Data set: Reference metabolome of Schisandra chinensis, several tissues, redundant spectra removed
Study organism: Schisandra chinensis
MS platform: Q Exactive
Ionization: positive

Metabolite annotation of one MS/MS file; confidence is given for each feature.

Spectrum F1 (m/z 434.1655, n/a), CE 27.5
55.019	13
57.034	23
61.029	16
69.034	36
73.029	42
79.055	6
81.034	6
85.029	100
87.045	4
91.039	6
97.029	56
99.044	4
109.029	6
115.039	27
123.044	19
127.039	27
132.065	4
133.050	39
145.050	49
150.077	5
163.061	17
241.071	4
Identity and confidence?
Likely formula C18H24O11 ([M+NH4]+, ion C18H28NO11+). Class: Organooxygen compounds.
Fragment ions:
  163.061: C6H11O5+
  150.077: C5H12NO4+
  145.050: C6H9O4+
  133.050: C5H9O4+
  127.039: C6H7O3+
  123.044: C7H7O2+
  115.039: C5H7O3+
  109.029: C6H5O2+
  99.044: C5H7O2+
  97.029: C5H5O2+
  91.039: C3H7O3+
  87.045: C4H7O2+
  85.029: C4H5O2+
  81.034: C5H5O+
  79.055: C6H7+
  73.029: C3H5O2+
  69.034: C4H5O+
  61.029: C2H5O2+
  57.034: C3H5O+
  55.019: C3H3O+
Structure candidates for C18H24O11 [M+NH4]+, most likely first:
  O=C(OC1OC(COC2OCC(O)C(O)C2O)C(O)C(O)C1O)c1ccccc1 0.49
  Paeonicluside, O=Cc1ccccc1OC1OC(COC2OCC(O)C(O)C2O)C(O)C(O)C1O 0.07
  not listed 0.44

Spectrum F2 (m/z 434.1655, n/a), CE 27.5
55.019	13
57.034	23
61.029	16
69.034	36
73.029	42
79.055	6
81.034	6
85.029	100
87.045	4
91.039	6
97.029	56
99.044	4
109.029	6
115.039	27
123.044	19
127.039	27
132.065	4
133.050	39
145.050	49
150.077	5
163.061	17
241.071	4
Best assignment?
Likely formula C18H24O11 ([M+NH4]+, ion C18H28NO11+). Class: Organooxygen compounds.
Fragment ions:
  163.061: C6H11O5+
  150.077: C5H12NO4+
  145.050: C6H9O4+
  133.050: C5H9O4+
  127.039: C6H7O3+
  123.044: C7H7O2+
  115.039: C5H7O3+
  109.029: C6H5O2+
  99.044: C5H7O2+
  97.029: C5H5O2+
  91.039: C3H7O3+
  87.045: C4H7O2+
  85.029: C4H5O2+
  81.034: C5H5O+
  79.055: C6H7+
  73.029: C3H5O2+
  69.034: C4H5O+
  61.029: C2H5O2+
  57.034: C3H5O+
  55.019: C3H3O+
Structure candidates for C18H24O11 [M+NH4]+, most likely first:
  O=C(OC1OC(COC2OCC(O)C(O)C2O)C(O)C(O)C1O)c1ccccc1 0.49
  Paeonicluside, O=Cc1ccccc1OC1OC(COC2OCC(O)C(O)C2O)C(O)C(O)C1O 0.07
  not listed 0.44

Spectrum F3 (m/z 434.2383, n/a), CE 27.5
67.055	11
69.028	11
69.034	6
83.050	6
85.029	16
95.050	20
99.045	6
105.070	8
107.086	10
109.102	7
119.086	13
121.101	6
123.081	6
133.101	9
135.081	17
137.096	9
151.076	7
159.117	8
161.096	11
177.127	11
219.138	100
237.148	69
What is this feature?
Level 3: related to the [M+NH4]+ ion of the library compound, CC(=O)CCC1=C(C)C(OC2OC(CO)C(O)C(O)C2O)C(O)CC1(C)C, with +CO (+27.9949 Da). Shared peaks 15, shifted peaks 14. Likely C20H32O9, observed as [M+NH4]+. The link is tentative.
Fragment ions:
  237.148: C14H21O3+ loss of C6H15NO6
  219.138: C14H19O2+
  177.127: C12H17O+
  161.096: C11H13O+
  151.076: C9H11O2+
  137.096: C9H13O+
  135.081: C9H11O+
  133.101: C10H13+
  123.081: C8H11O+
  121.101: C9H13+
  119.086: C9H11+
  109.102: C8H13+
  107.086: C8H11+
  105.070: C8H9+
  99.045: C5H7O2+
  95.050: C6H7O+
  85.029: C4H5O2+
  83.050: C5H7O+
  69.034: C4H5O+
  67.055: C5H7+

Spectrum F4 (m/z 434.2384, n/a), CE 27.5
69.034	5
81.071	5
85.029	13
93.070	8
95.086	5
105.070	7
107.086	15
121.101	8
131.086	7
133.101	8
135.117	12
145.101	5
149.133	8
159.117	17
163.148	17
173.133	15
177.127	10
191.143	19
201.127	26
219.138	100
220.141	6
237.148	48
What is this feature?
Level 3: related to the [M+NH4]+ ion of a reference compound, C=CC1(C)CC(O)C2C(C)C(=O)OC2C1C(C)=COC1OC(CO)C(O)C(O)C1O, with -C (-12.0000 Da). 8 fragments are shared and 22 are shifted. So [M+NH4]+ of C20H32O9. Treat the relationship as a lead only.
Fragment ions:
  237.148: C14H21O3+ loss of C6H15NO6
  219.138: C14H19O2+
  201.127: C14H17O+
  191.143: C13H19O+
  173.133: C13H17+
  163.148: C12H19+
  159.117: C12H15+
  145.101: C11H13+
  135.117: C10H15+
  133.101: C10H13+
  131.086: C10H11+
  121.101: C9H13+
  107.086: C8H11+
  105.070: C8H9+
  95.086: C7H11+
  93.070: C7H9+
  85.029: C4H5O2+
  81.071: C6H9+
  69.034: C4H5O+

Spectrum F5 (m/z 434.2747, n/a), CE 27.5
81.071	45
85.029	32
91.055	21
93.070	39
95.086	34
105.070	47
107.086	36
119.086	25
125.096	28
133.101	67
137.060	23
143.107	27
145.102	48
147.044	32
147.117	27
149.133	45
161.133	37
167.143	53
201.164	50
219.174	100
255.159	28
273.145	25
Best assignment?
Likely formula C21H36O8 ([M+NH4]+, ion C21H40NO8+).
Fragment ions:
  255.159: C14H23O4+ loss of C7H17NO4
  219.174: C15H23O+
  201.164: C15H21+
  167.143: C11H19O+
  161.133: C12H17+
  149.133: C11H17+
  147.117: C11H15+
  147.044: C9H7O2+
  145.102: C11H13+
  143.107: C8H15O2+
  137.060: C8H9O2+
  133.101: C10H13+
  125.096: C8H13O+
  119.086: C9H11+
  107.086: C8H11+
  105.070: C8H9+
  95.086: C7H11+
  93.070: C7H9+
  91.055: C7H7+
  85.029: C4H5O2+
  81.071: C6H9+

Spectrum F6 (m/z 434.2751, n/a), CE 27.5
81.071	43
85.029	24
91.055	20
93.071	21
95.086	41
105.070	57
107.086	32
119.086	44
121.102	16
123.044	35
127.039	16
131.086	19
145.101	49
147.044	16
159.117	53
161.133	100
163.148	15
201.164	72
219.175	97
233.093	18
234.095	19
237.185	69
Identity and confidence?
The ion is C21H40NO8+. Class: Prenol lipids.
Fragment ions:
  237.185: C15H25O2+ loss of C6H15NO6
  219.175: C15H23O+
  201.164: C15H21+
  163.148: C12H19+
  161.133: C12H17+
  159.117: C12H15+
  147.044: C9H7O2+
  145.101: C11H13+
  131.086: C10H11+
  127.039: C6H7O3+
  123.044: C7H7O2+
  121.102: C9H13+
  119.086: C9H11+
  107.086: C8H11+
  105.070: C8H9+
  95.086: C7H11+
  93.071: C7H9+
  91.055: C7H7+
  85.029: C4H5O2+
  81.071: C6H9+

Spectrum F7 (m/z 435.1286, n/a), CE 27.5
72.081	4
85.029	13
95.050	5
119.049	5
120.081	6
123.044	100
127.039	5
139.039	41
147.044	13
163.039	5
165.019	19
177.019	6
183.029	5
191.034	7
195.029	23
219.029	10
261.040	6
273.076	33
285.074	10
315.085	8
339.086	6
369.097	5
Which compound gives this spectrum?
The ion is C21H23O10+.
Fragment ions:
  369.097: C20H17O7+ loss of CH6O3
  273.076: C15H13O5+ loss of C6H10O5
  261.040: C13H9O6+ loss of C8H14O4
  219.029: C11H7O5+
  195.029: C9H7O5+
  191.034: C10H7O4+
  183.029: C8H7O5+
  177.019: C9H5O4+
  165.019: C8H5O4+
  163.039: C9H7O3+
  147.044: C9H7O2+
  139.039: C7H7O3+
  127.039: C6H7O3+
  123.044: C7H7O2+
  119.049: C8H7O+
  95.050: C6H7O+
  85.029: C4H5O2+

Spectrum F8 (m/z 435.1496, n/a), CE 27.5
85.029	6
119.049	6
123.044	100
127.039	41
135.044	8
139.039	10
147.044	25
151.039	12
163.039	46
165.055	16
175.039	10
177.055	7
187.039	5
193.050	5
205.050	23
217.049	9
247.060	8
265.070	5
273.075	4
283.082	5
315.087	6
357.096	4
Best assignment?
Likely formula C18H26O12 ([M+H]+, ion C18H27O12+).
Fragment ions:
  315.087: C17H15O6+ loss of CH12O6
  283.082: C13H15O7+ loss of C5H12O5
  273.075: C15H13O5+ loss of C3H14O7
  217.049: C12H9O4+
  205.050: C11H9O4+
  193.050: C10H9O4+
  187.039: C11H7O3+
  177.055: C10H9O3+
  175.039: C10H7O3+
  165.055: C9H9O3+
  163.039: C9H7O3+
  151.039: C8H7O3+
  147.044: C9H7O2+
  139.039: C7H7O3+
  135.044: C8H7O2+
  127.039: C6H7O3+
  123.044: C7H7O2+
  119.049: C8H7O+
  85.029: C4H5O2+
